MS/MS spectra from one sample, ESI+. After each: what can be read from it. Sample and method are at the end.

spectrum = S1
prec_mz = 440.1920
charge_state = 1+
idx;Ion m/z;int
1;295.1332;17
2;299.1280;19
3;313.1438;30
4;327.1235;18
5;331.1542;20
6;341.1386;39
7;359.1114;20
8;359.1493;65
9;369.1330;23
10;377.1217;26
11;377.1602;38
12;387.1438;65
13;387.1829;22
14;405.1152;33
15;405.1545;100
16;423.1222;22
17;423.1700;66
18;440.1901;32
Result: Likely formula C21H26O9 ([M+NH4]+, ion C21H30NO9+). (p = 0.95). Elutes at 4.0 min.
Annotated peaks: 440.1901 = C21H30NO9+ (precursor) | 405.1545 = C21H25O8+ (loss of H2O + NH3) | 387.1438 = C21H23O7+ (loss of 2 H2O + NH3) | 377.1602 = C20H25O7+ (loss of CH5NO2) | 369.1330 = C21H21O6+ (loss of H9NO3) | 359.1493 = C20H23O6+ (loss of CH7NO3) | 359.1114 = C19H19O7+ (loss of C2H11NO2) | 341.1386 = C20H21O5+ (loss of CH9NO4) | 331.1542 = C19H23O5+ | 327.1235 = C19H19O5+ | 313.1438 = C19H21O4+ | 299.1280 = C18H19O4+ | 295.1332 = C19H19O3+

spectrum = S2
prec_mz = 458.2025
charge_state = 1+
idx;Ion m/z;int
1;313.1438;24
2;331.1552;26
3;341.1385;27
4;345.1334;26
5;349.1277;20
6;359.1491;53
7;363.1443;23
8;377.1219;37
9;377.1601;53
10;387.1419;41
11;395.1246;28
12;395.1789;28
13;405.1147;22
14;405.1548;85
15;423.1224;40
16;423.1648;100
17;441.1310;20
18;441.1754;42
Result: Composition C21H32NO10+; not identified further. (p = 0.97). Elutes at 4.0 min.
Annotated peaks: 441.1754 = C21H29O10+ (loss of NH3) | 423.1648 = C21H27O9+ (loss of H2O + NH3) | 405.1548 = C21H25O8+ (loss of 2 H2O + NH3) | 377.1601 = C20H25O7+ (loss of CH7NO3) | 377.1219 = C19H21O8+ (loss of C2H11NO2) | 363.1443 = C19H23O7+ (loss of C2H9NO3) | 359.1491 = C20H23O6+ (loss of CH9NO4) | 349.1277 = C18H21O7+ | 345.1334 = C19H21O6+ | 341.1385 = C20H21O5+ | 331.1552 = C19H23O5+ | 313.1438 = C19H21O4+

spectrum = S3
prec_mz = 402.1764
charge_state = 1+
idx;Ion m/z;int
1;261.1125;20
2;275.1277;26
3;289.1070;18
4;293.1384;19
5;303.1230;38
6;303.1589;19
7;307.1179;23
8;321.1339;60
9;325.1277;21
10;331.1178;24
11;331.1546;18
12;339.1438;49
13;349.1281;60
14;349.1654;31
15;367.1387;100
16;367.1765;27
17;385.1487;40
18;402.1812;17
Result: Likely formula C18H24O9 ([M+NH4]+, ion C18H28NO9+). (p = 0.97). Elutes at 4.0 min.
Annotated peaks: 385.1487 = C18H25O9+ (loss of NH3) | 367.1387 = C18H23O8+ (loss of H2O + NH3) | 349.1281 = C18H21O7+ (loss of 2 H2O + NH3) | 339.1438 = C17H23O7+ (loss of CH5NO2) | 331.1178 = C18H19O6+ (loss of H9NO3) | 325.1277 = C16H21O7+ (loss of C2H7NO2) | 321.1339 = C17H21O6+ (loss of CH7NO3) | 307.1179 = C16H19O6+ (loss of C2H9NO3) | 303.1230 = C17H19O5+ (loss of CH9NO4) | 293.1384 = C16H21O5+ | 289.1070 = C16H17O5+ | 275.1277 = C16H19O4+ | 261.1125 = C15H17O4+

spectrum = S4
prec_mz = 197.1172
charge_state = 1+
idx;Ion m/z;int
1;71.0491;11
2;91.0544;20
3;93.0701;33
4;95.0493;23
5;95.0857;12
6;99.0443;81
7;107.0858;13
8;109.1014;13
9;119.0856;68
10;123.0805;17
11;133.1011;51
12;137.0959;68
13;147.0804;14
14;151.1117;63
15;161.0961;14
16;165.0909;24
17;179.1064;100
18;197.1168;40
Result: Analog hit: Methyl jasmonate | CCC=CCC1C(=O)CCC1CC(=O)OC | [M+H]+ | delta -28.0313 | -C2H4. So [M+H]+ of C11H16O3. The scaffold is a hypothesis. Elutes at 4.0 min.
Annotated peaks: 197.1168 = C11H17O3+ (precursor) | 179.1064 = C11H15O2+ (loss of H2O) | 165.0909 = C10H13O2+ (loss of CH4O) | 161.0961 = C11H13O+ (loss of 2 H2O) | 151.1117 = C10H15O+ (loss of CH2O2) | 147.0804 = C10H11O+ (loss of CH6O2) | 137.0959 = C9H13O+ (loss of C2H4O2) | 133.1011 = C10H13+ (loss of CH2O2 + H2O) | 119.0856 = C9H11+ (loss of C2H6O3) | 109.1014 = C8H13+ (loss of C3H4O3) | 107.0858 = C8H11+ (loss of C3H6O3) | 95.0857 = C7H11+ | 95.0493 = C6H7O+ | 93.0701 = C7H9+ | 91.0544 = C7H7+

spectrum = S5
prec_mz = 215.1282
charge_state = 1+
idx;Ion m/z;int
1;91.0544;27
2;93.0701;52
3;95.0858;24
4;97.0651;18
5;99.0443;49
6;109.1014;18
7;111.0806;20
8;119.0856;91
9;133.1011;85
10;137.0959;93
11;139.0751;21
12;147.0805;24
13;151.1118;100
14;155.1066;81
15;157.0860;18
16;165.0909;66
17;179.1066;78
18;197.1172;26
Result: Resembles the [M+H]+ spectrum of 12-hydroxyjasmonic acid (O=C(O)CC1CCC(=O)C1CC=CCCO, m/z 227.1278); the precursor differs by -C. So [M+H]+ of C11H18O4. The link is tentative. Elutes at 4.1 min.
Annotated peaks: 197.1172 = C11H17O3+ (loss of H2O) | 179.1066 = C11H15O2+ (loss of 2 H2O) | 165.0909 = C10H13O2+ (loss of CH6O2) | 155.1066 = C9H15O2+ (loss of C2H4O2) | 151.1118 = C10H15O+ (loss of CH2O2 + H2O) | 147.0805 = C10H11O+ (loss of CH8O3) | 137.0959 = C9H13O+ (loss of C2H6O3) | 133.1011 = C10H13+ (loss of CH6O4) | 119.0856 = C9H11+ (loss of C2H8O4) | 111.0806 = C7H11O+ | 109.1014 = C8H13+ | 99.0443 = C5H7O2+ | 97.0651 = C6H9O+ | 95.0858 = C7H11+ | 93.0701 = C7H9+ | 91.0544 = C7H7+

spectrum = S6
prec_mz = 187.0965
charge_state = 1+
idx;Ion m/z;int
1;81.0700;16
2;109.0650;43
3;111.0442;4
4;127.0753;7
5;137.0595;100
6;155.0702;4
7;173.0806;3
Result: Composition C9H15O4+; not identified further. (p = 1.00). Elutes at 4.1 min.
Annotated peaks: 155.0702 = C8H11O3+ (loss of CH4O) | 137.0595 = C8H9O2+ (loss of CH6O2) | 127.0753 = C7H11O2+ (loss of C2H4O2) | 109.0650 = C7H9O+ (loss of C2H6O3) | 81.0700 = C6H9+

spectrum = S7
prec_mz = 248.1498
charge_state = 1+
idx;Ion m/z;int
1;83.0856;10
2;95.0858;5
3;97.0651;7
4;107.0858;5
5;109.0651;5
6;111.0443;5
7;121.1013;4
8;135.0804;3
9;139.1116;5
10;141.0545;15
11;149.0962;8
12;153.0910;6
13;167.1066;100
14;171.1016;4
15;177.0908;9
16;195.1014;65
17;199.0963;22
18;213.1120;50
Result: Likely formula C11H18O5 ([M+NH4]+, ion C11H22NO5+). (p = 0.96). Elutes at 4.1 min.
Structure candidates for C11H18O5 [M+NH4]+, most likely first: 0.13 4-oxoundecanedioic acid, O=C(O)CCCCCCC(=O)CCC(=O)O (in silico) | 0.04 6-oxoundecanedioic acid, O=C(O)CCCCC(=O)CCCCC(=O)O | 0.03 5-oxoundecanedioic acid, O=C(O)CCCCCC(=O)CCCC(=O)O | 0.80 not listed
Annotated peaks: 213.1120 = C11H17O4+ (loss of H2O + NH3) | 199.0963 = C10H15O4+ (loss of CH7NO) | 195.1014 = C11H15O3+ (loss of 2 H2O + NH3) | 177.0908 = C11H13O2+ (loss of H9NO3) | 167.1066 = C10H15O2+ (loss of CH7NO3) | 153.0910 = C9H13O2+ (loss of C2H9NO3) | 149.0962 = C10H13O+ (loss of CH9NO4) | 139.1116 = C9H15O+ | 111.0443 = C6H7O2+ | 109.0651 = C7H9O+ | 107.0858 = C8H11+ | 97.0651 = C6H9O+ | 95.0858 = C7H11+ | 83.0856 = C6H11+

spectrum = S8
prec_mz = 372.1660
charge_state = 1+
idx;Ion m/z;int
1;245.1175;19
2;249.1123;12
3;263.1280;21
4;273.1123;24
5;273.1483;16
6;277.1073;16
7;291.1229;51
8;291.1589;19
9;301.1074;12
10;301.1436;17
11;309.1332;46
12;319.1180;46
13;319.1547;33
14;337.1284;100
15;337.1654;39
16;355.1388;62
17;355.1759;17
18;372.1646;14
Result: Likely formula C17H22O8 ([M+NH4]+, ion C17H26NO8+). (p = 0.96). Elutes at 4.1 min.
Annotated peaks: 372.1646 = C17H26NO8+ (precursor) | 355.1388 = C17H23O8+ (loss of NH3) | 337.1284 = C17H21O7+ (loss of H2O + NH3) | 319.1180 = C17H19O6+ (loss of 2 H2O + NH3) | 309.1332 = C16H21O6+ (loss of CH5NO2) | 301.1074 = C17H17O5+ (loss of H9NO3) | 291.1229 = C16H19O5+ (loss of CH7NO3) | 277.1073 = C15H17O5+ (loss of C2H9NO3) | 273.1123 = C16H17O4+ (loss of CH9NO4) | 263.1280 = C15H19O4+ | 249.1123 = C14H17O4+ | 245.1175 = C15H17O3+

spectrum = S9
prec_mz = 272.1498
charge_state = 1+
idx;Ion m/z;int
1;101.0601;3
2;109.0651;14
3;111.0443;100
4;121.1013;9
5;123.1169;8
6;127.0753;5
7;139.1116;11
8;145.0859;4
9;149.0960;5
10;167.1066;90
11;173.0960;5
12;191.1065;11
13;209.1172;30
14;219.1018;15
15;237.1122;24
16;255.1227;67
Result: Composition C13H22NO5+; not identified further. (p = 1.00). Elutes at 4.1 min.
Annotated peaks: 255.1227 = C13H19O5+ (loss of NH3) | 237.1122 = C13H17O4+ (loss of H2O + NH3) | 219.1018 = C13H15O3+ (loss of 2 H2O + NH3) | 209.1172 = C12H17O3+ (loss of CH5NO2) | 191.1065 = C12H15O2+ (loss of CH7NO3) | 173.0960 = C12H13O+ (loss of CH9NO4) | 167.1066 = C10H15O2+ | 149.0960 = C10H13O+ | 139.1116 = C9H15O+ | 127.0753 = C7H11O2+ | 123.1169 = C9H15+ | 111.0443 = C6H7O2+ | 109.0651 = C7H9O+

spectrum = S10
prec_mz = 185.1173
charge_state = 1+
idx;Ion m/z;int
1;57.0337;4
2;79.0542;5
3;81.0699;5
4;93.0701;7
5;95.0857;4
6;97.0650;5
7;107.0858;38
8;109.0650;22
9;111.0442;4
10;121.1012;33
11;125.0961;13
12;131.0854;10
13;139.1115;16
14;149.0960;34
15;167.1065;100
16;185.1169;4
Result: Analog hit: Loliolide | CC1(C)CC(O)CC2(C)OC(=O)C=C12 | [M+H]+ | delta -12.0000 | -C. Ion C10H17O3+, neutral C10H16O3. The scaffold is a hypothesis. Elutes at 4.1 min.
Annotated peaks: 185.1169 = C10H17O3+ (precursor) | 167.1065 = C10H15O2+ (loss of H2O) | 149.0960 = C10H13O+ (loss of 2 H2O) | 139.1115 = C9H15O+ (loss of CH2O2) | 131.0854 = C10H11+ (loss of 3 H2O) | 125.0961 = C8H13O+ (loss of C2H4O2) | 111.0442 = C6H7O2+ (loss of C4H10O) | 109.0650 = C7H9O+ (loss of C3H8O2) | 107.0858 = C8H11+ (loss of C2H6O3) | 97.0650 = C6H9O+ (loss of C4H8O2) | 95.0857 = C7H11+ (loss of C3H6O3) | 93.0701 = C7H9+ (loss of C3H8O3) | 81.0699 = C6H9+ | 79.0542 = C6H7+

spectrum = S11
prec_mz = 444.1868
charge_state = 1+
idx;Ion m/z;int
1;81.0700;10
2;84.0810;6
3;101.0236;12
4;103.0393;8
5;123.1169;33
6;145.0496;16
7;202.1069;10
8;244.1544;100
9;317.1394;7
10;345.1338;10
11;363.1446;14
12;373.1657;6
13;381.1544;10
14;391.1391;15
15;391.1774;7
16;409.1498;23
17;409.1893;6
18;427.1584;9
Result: Best ion formula, uncertain: C20H30NO10+. (p = 0.79). Elutes at 4.1 min.
Annotated peaks: 409.1498 = C20H25O9+ (loss of H2O + NH3) | 391.1391 = C20H23O8+ (loss of 2 H2O + NH3) | 381.1544 = C19H25O8+ (loss of CH5NO2) | 363.1446 = C19H23O7+ (loss of CH7NO3) | 345.1338 = C19H21O6+ (loss of CH9NO4) | 317.1394 = C18H21O5+ | 244.1544 = C12H22NO4+ | 202.1069 = C9H16NO4+ | 145.0496 = C6H9O4+ | 123.1169 = C9H15+ | 103.0393 = C4H7O3+ | 101.0236 = C4H5O3+ | 81.0700 = C6H9+

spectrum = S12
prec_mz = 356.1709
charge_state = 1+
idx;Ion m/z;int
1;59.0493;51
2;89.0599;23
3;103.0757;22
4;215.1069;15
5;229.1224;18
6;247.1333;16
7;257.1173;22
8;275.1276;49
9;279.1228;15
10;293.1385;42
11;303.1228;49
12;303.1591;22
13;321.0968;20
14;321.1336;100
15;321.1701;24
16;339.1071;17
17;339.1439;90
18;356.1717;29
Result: Composition C17H26NO7+; not identified further. (p = 1.00). Elutes at 4.2 min.
Annotated peaks: 356.1717 = C17H26NO7+ (precursor) | 339.1439 = C17H23O7+ (loss of NH3) | 321.1336 = C17H21O6+ (loss of H2O + NH3) | 303.1228 = C17H19O5+ (loss of 2 H2O + NH3) | 293.1385 = C16H21O5+ (loss of CH5NO2) | 279.1228 = C15H19O5+ (loss of C2H7NO2) | 275.1276 = C16H19O4+ (loss of CH7NO3) | 257.1173 = C16H17O3+ (loss of CH9NO4) | 247.1333 = C15H19O3+ | 229.1224 = C15H17O2+ | 215.1069 = C14H15O2+ | 103.0757 = C5H11O2+ | 89.0599 = C4H9O2+ | 59.0493 = C3H7O+

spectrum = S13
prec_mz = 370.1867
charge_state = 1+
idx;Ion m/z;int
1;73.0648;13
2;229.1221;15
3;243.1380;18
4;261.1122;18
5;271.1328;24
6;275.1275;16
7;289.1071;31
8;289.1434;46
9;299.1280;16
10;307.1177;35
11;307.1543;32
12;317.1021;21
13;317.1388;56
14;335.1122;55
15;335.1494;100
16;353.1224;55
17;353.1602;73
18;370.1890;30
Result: Likely formula C18H24O7 ([M+NH4]+, ion C18H28NO7+). (p = 0.99). Elutes at 4.2 min.
Annotated peaks: 370.1890 = C18H28NO7+ (precursor) | 353.1602 = C18H25O7+ (loss of NH3) | 335.1494 = C18H23O6+ (loss of H2O + NH3) | 317.1388 = C18H21O5+ (loss of 2 H2O + NH3) | 307.1543 = C17H23O5+ (loss of CH5NO2) | 307.1177 = C16H19O6+ (loss of C2H9NO) | 299.1280 = C18H19O4+ (loss of H9NO3) | 289.1434 = C17H21O4+ (loss of CH7NO3) | 289.1071 = C16H17O5+ (loss of C2H11NO2) | 275.1275 = C16H19O4+ (loss of C2H9NO3) | 271.1328 = C17H19O3+ (loss of CH9NO4) | 261.1122 = C15H17O4+ | 243.1380 = C16H19O2+ | 229.1221 = C15H17O2+ | 73.0648 = C4H9O+

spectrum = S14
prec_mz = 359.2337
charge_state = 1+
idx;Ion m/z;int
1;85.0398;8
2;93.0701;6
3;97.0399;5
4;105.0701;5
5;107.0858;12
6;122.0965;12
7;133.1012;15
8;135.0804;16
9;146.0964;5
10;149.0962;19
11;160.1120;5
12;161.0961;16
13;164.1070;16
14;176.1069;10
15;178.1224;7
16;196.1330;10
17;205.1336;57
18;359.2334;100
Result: Composition C21H31N2O3+; not identified further. (p = 0.93). Elutes at 4.2 min.
Annotated peaks: 359.2334 = C21H31N2O3+ (precursor) | 205.1336 = C12H17N2O+ | 196.1330 = C11H18NO2+ | 178.1224 = C11H16NO+ | 176.1069 = C11H14NO+ | 164.1070 = C10H14NO+ | 161.0961 = C11H13O+ | 160.1120 = C11H14N+ | 149.0962 = C10H13O+ | 146.0964 = C10H12N+ | 135.0804 = C9H11O+ | 133.1012 = C10H13+ | 122.0965 = C8H12N+ | 107.0858 = C8H11+ | 105.0701 = C8H9+ | 97.0399 = C4H5N2O+ | 93.0701 = C7H9+ | 85.0398 = C3H5N2O+

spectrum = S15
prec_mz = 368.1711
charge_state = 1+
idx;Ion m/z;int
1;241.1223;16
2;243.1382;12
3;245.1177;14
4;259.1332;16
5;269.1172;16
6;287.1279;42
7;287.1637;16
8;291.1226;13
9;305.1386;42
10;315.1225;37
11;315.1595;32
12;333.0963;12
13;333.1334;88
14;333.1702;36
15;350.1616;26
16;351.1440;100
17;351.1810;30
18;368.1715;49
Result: Composition C18H26NO7+; not identified further. (p = 1.00). Elutes at 4.2 min.
Annotated peaks: 368.1715 = C18H26NO7+ (precursor) | 351.1440 = C18H23O7+ (loss of NH3) | 333.1334 = C18H21O6+ (loss of H2O + NH3) | 315.1225 = C18H19O5+ (loss of 2 H2O + NH3) | 305.1386 = C17H21O5+ (loss of CH5NO2) | 291.1226 = C16H19O5+ (loss of C2H7NO2) | 287.1279 = C17H19O4+ (loss of CH7NO3) | 269.1172 = C17H17O3+ (loss of CH9NO4) | 259.1332 = C16H19O3+ | 245.1177 = C15H17O3+ | 243.1382 = C16H19O2+ | 241.1223 = C16H17O2+

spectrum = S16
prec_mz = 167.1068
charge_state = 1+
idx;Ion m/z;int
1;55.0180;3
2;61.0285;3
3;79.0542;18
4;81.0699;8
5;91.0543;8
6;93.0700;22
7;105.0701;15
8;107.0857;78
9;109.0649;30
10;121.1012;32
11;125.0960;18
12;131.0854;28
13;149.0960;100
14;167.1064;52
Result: Composition C10H15O2+; not identified further. Possibly formed in the source. (p = 1.00). Elutes at 4.2 min.
Annotated peaks: 167.1064 = C10H15O2+ (precursor) | 149.0960 = C10H13O+ (loss of H2O) | 131.0854 = C10H11+ (loss of 2 H2O) | 125.0960 = C8H13O+ (loss of C2H2O) | 109.0649 = C7H9O+ (loss of C3H6O) | 107.0857 = C8H11+ (loss of C2H4O2) | 105.0701 = C8H9+ (loss of C2H6O2) | 93.0700 = C7H9+ (loss of C3H6O2) | 91.0543 = C7H7+ (loss of C3H8O2) | 81.0699 = C6H9+ (loss of C4H6O2) | 79.0542 = C6H7+ (loss of C4H8O2)

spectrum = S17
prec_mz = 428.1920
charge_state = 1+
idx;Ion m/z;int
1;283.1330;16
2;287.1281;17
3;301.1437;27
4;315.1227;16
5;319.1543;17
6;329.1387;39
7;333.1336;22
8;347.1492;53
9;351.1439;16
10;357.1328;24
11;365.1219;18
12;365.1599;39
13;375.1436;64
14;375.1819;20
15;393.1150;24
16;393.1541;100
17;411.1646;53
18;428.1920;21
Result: Likely formula C20H26O9 ([M+NH4]+, ion C20H30NO9+). (p = 0.97). Elutes at 4.2 min.
Annotated peaks: 428.1920 = C20H30NO9+ (precursor) | 411.1646 = C20H27O9+ (loss of NH3) | 393.1541 = C20H25O8+ (loss of H2O + NH3) | 375.1436 = C20H23O7+ (loss of 2 H2O + NH3) | 365.1599 = C19H25O7+ (loss of CH5NO2) | 357.1328 = C20H21O6+ (loss of H9NO3) | 351.1439 = C18H23O7+ (loss of C2H7NO2) | 347.1492 = C19H23O6+ (loss of CH7NO3) | 333.1336 = C18H21O6+ (loss of C2H9NO3) | 329.1387 = C19H21O5+ (loss of CH9NO4) | 319.1543 = C18H23O5+ | 315.1227 = C18H19O5+ | 301.1437 = C18H21O4+ | 287.1281 = C17H19O4+ | 283.1330 = C18H19O3+

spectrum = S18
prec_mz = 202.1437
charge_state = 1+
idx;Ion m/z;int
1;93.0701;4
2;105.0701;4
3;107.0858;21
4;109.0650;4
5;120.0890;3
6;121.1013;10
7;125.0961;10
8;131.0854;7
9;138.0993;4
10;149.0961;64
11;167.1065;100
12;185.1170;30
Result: Likely formula C10H16O3 ([M+NH4]+, ion C10H20NO3+). (p = 0.99). Elutes at 4.2 min.
Structure candidates for C10H16O3 [M+NH4]+, most likely first: 0.17 CC(=O)CCCCC1CCC(=O)O1 (in silico) | 0.03 CC(=O)CCC1CC(=O)OC1(C)C | 0.03 6,6-dimethyl-5-(2-oxopropyl)oxan-2-one, CC(=O)CC1CCC(=O)OC1(C)C | 0.77 not listed
Annotated peaks: 185.1170 = C10H17O3+ (loss of NH3) | 167.1065 = C10H15O2+ (loss of H2O + NH3) | 149.0961 = C10H13O+ (loss of 2 H2O + NH3) | 131.0854 = C10H11+ (loss of H9NO3) | 125.0961 = C8H13O+ (loss of C2H7NO2) | 107.0858 = C8H11+ (loss of C2H9NO3)

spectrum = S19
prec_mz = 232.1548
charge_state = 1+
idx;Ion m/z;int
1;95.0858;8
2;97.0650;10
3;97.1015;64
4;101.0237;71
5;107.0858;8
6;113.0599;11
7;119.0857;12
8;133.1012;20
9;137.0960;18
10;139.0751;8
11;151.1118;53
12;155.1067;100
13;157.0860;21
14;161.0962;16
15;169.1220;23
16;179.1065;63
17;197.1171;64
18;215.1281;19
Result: Composition C11H22NO4+; not identified further. (p = 1.00). Elutes at 4.2 min.
Annotated peaks: 215.1281 = C11H19O4+ (loss of NH3) | 197.1171 = C11H17O3+ (loss of H2O + NH3) | 179.1065 = C11H15O2+ (loss of 2 H2O + NH3) | 169.1220 = C10H17O2+ (loss of CH5NO2) | 161.0962 = C11H13O+ (loss of H9NO3) | 157.0860 = C8H13O3+ (loss of C3H9NO) | 155.1067 = C9H15O2+ (loss of C2H7NO2) | 151.1118 = C10H15O+ (loss of CH7NO3) | 139.0751 = C8H11O2+ (loss of C3H11NO2) | 137.0960 = C9H13O+ (loss of C2H9NO3) | 133.1012 = C10H13+ (loss of CH9NO4) | 119.0857 = C9H11+ | 113.0599 = C6H9O2+ | 107.0858 = C8H11+ | 101.0237 = C4H5O3+ | 97.1015 = C7H13+ | 97.0650 = C6H9O+ | 95.0858 = C7H11+

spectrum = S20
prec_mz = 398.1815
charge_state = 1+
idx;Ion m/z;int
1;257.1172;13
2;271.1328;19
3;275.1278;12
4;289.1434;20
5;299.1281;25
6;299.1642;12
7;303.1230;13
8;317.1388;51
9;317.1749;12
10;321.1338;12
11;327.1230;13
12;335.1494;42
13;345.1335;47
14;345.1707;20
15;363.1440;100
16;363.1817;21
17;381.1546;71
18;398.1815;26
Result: Likely formula C19H24O8 ([M+NH4]+, ion C19H28NO8+). (p = 0.97). Elutes at 4.2 min.
Annotated peaks: 398.1815 = C19H28NO8+ (precursor) | 381.1546 = C19H25O8+ (loss of NH3) | 363.1440 = C19H23O7+ (loss of H2O + NH3) | 345.1335 = C19H21O6+ (loss of 2 H2O + NH3) | 335.1494 = C18H23O6+ (loss of CH5NO2) | 327.1230 = C19H19O5+ (loss of H9NO3) | 321.1338 = C17H21O6+ (loss of C2H7NO2) | 317.1388 = C18H21O5+ (loss of CH7NO3) | 303.1230 = C17H19O5+ (loss of C2H9NO3) | 299.1281 = C18H19O4+ (loss of CH9NO4) | 289.1434 = C17H21O4+ | 275.1278 = C16H19O4+ | 271.1328 = C17H19O3+ | 257.1172 = C16H17O3+

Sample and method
Source given for the study: environmental samples
Instrument: Q Exactive
Material: surface seawater dissolved organic matter
Setting: pier surface seawater
Extract: solid phase extraction (PPL)
Method: positive mode, MS2 DDA, Q Exactive
Study: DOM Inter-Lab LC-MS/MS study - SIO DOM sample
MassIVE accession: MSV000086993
